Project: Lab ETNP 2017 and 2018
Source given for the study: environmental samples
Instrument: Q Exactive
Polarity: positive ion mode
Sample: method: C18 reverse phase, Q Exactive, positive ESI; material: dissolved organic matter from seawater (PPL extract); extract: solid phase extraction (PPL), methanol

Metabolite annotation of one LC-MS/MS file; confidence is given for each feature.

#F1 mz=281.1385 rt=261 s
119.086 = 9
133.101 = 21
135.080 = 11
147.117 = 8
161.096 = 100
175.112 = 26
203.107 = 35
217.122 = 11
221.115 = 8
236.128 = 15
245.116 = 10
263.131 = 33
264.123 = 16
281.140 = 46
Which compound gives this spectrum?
Likely formula C15H20O5 ([M+H]+, ion C15H21O5+).
Annotated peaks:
  m/z 281.140 C15H21O5+ precursor
  m/z 217.122 C14H17O2+ (CH2O2 + H2O lost)
  m/z 203.107 C13H15O2+ (C2H6O3 lost)
  m/z 175.112 C12H15O+
  m/z 161.096 C11H13O+
  m/z 147.117 C11H15+
  m/z 135.080 C9H11O+
  m/z 133.101 C10H13+
  m/z 119.086 C9H11+

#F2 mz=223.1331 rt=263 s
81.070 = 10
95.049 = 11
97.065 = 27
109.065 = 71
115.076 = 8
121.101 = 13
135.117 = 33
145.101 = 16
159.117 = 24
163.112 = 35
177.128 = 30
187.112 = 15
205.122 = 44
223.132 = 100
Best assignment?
Ion formula C13H19O3+; adduct and structure open.
Annotated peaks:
  m/z 223.132 C13H19O3+ precursor
  m/z 205.122 C13H17O2+ (H2O lost)
  m/z 187.112 C13H15O+ (2 H2O lost)
  m/z 177.128 C12H17O+ (CH2O2 lost)
  m/z 163.112 C11H15O+ (C2H4O2 lost)
  m/z 159.117 C12H15+ (CH2O2 + H2O lost)
  m/z 145.101 C11H13+ (C2H6O3 lost)
  m/z 135.117 C10H15+ (C3H4O3 lost)
  m/z 121.101 C9H13+
  m/z 115.076 C6H11O2+
  m/z 109.065 C7H9O+
  m/z 97.065 C6H9O+
  m/z 95.049 C6H7O+
  m/z 81.070 C6H9+

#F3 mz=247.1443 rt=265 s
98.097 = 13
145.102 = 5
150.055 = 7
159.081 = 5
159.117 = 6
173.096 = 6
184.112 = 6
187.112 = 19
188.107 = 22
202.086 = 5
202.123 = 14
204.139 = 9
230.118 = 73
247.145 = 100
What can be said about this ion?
Ion formula C14H19N2O2+; adduct and structure open.
Annotated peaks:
  m/z 247.145 C14H19N2O2+ precursor
  m/z 230.118 C14H16NO2+ (NH3 lost)
  m/z 204.139 C13H18NO+ (HNCO lost)
  m/z 202.123 C13H16NO+ (CH3NO lost)
  m/z 202.086 C12H12NO2+ (C2H7N lost)
  m/z 188.107 C12H14NO+ (C2H5NO lost)
  m/z 187.112 C13H15O+ (CH4N2O lost)
  m/z 184.112 C13H14N+ (CH5NO2 lost)
  m/z 173.096 C12H13O+ (C2H6N2O lost)
  m/z 159.117 C12H15+ (C2H4N2O2 lost)
  m/z 159.081 C11H11O+ (C3H8N2O lost)
  m/z 150.055 C8H8NO2+ (C6H11N lost)
  m/z 145.102 C11H13+
  m/z 98.097 C6H12N+

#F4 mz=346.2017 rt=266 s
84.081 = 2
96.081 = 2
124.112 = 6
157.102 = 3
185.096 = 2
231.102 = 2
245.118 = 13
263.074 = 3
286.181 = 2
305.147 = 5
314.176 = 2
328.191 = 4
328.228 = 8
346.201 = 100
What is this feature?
Ion formula C20H28NO4+; adduct and structure open.
Annotated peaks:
  m/z 346.201 C20H28NO4+ precursor
  m/z 328.191 C20H26NO3+ (H2O lost)
  m/z 314.176 C19H24NO3+ (CH4O lost)
  m/z 286.181 C18H24NO2+ (C2H4O2 lost)
  m/z 245.118 C15H17O3+
  m/z 231.102 C14H15O3+
  m/z 185.096 C13H13O+
  m/z 157.102 C12H13+
  m/z 124.112 C8H14N+
  m/z 96.081 C6H10N+
  m/z 84.081 C5H10N+

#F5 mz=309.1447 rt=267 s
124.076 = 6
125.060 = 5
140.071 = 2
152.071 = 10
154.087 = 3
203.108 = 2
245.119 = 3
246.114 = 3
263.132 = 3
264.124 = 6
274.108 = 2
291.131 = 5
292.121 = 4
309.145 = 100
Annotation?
Ion formula C15H21N2O5+; adduct and structure open.
Annotated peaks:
  m/z 309.145 C15H21N2O5+ precursor
  m/z 274.108 C15H16NO4+ (H2O + NH3 lost)
  m/z 264.124 C14H18NO4+ (CH3NO lost)
  m/z 203.108 C13H15O2+
  m/z 154.087 C8H12NO2+
  m/z 152.071 C8H10NO2+
  m/z 140.071 C7H10NO2+
  m/z 125.060 C7H9O2+
  m/z 124.076 C7H10NO+

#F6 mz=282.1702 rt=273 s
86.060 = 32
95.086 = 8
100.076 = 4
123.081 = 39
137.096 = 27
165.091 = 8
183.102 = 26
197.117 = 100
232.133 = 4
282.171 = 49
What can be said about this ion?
Ion formula C15H24NO4+; adduct and structure open.
Annotated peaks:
  m/z 282.171 C15H24NO4+ precursor
  m/z 197.117 C11H17O3+ (C4H7NO lost)
  m/z 183.102 C10H15O3+ (C5H9NO lost)
  m/z 165.091 C10H13O2+
  m/z 137.096 C9H13O+
  m/z 123.081 C8H11O+
  m/z 95.086 C7H11+
  m/z 86.060 C4H8NO+

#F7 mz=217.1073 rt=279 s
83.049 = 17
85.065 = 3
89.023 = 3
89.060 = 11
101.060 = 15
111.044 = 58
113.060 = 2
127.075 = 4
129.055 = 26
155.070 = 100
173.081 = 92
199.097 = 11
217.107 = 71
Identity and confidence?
Ion formula C10H17O5+; adduct and structure open.
Annotated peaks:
  m/z 217.107 C10H17O5+ precursor
  m/z 199.097 C10H15O4+ (H2O lost)
  m/z 173.081 C8H13O4+ (C2H4O lost)
  m/z 155.070 C8H11O3+ (C2H6O2 lost)
  m/z 129.055 C6H9O3+ (C4H8O2 lost)
  m/z 127.075 C7H11O2+ (C3H6O3 lost)
  m/z 111.044 C6H7O2+
  m/z 101.060 C5H9O2+
  m/z 89.060 C4H9O2+
  m/z 83.049 C5H7O+

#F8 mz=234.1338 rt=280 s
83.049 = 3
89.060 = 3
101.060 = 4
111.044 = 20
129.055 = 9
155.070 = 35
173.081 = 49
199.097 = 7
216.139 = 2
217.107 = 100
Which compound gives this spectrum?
Ion formula C10H20NO5+; adduct and structure open.
Annotated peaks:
  m/z 217.107 C10H17O5+ (NH3 lost)
  m/z 199.097 C10H15O4+ (H2O + NH3 lost)
  m/z 173.081 C8H13O4+ (C2H7NO lost)
  m/z 155.070 C8H11O3+ (C2H9NO2 lost)
  m/z 129.055 C6H9O3+
  m/z 111.044 C6H7O2+
